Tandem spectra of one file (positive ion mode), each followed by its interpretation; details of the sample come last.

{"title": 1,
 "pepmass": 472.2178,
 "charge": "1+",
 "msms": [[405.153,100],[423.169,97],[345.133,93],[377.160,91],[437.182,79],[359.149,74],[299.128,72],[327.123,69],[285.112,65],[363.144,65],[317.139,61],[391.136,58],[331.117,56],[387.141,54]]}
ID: Likely formula C22H30O10 ([M+NH4]+, ion C22H34NO10+). tR 7.2 min.
Peak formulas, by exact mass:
327.123 = C19H19O5+ (loss of C3H15NO5)
345.133 = C19H21O6+ (loss of C3H13NO4)
359.149 = C20H23O6+ (loss of C2H11NO4)
363.144 = C19H23O7+ (loss of C3H11NO3)
377.160 = C20H25O7+ (loss of C2H9NO3)
405.153 = C21H25O8+ (loss of CH9NO2)
437.182 = C22H29O9+ (loss of H2O + NH3)

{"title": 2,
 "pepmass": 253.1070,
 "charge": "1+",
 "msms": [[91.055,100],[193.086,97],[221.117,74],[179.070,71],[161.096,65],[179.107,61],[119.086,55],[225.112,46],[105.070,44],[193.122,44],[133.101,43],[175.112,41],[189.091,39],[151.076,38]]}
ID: Ion formula C13H17O5+; adduct and structure open. tR 7.2 min.
Peak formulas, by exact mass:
91.055 = C7H7+ (loss of C6H10O5)
105.070 = C8H9+ (loss of C5H8O5)
119.086 = C9H11+ (loss of C4H6O5)
133.101 = C10H13+ (loss of C3H4O5)
151.076 = C9H11O2+ (loss of C4H6O3)
161.096 = C11H13O+ (loss of C2H4O4)
175.112 = C12H15O+ (loss of CH2O4)
179.070 = C10H11O3+ (loss of C3H6O2)
179.107 = C11H15O2+ (loss of C2H2O3)
189.091 = C12H13O2+ (loss of CH2O2 + H2O)
193.086 = C11H13O3+ (loss of C2H4O2)
225.112 = C12H17O4+ (loss of CO)

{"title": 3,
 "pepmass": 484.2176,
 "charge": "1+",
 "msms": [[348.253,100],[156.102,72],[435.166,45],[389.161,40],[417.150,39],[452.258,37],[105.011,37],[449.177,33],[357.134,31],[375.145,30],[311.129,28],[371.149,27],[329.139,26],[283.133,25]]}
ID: Ion formula C23H34NO10+; adduct and structure open. tR 7.2 min.
Peak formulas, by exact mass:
156.102 = C8H14NO2+
357.134 = C20H21O6+ (loss of C3H13NO4)
371.149 = C21H23O6+ (loss of C2H11NO4)
375.145 = C20H23O7+ (loss of C3H11NO3)
389.161 = C21H25O7+ (loss of C2H9NO3)
435.166 = C22H27O9+ (loss of CH7NO)

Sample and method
Source given for the study: environmental samples
Instrument: Q Exactive
This injection: material: seawater dissolved organic matter; setting: California Current Ecosystem, open ocean; extract: solid-phase extraction, PPL cartridge
Study: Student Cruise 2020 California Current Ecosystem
Tags: DOM, Ocean, CCE
MassIVE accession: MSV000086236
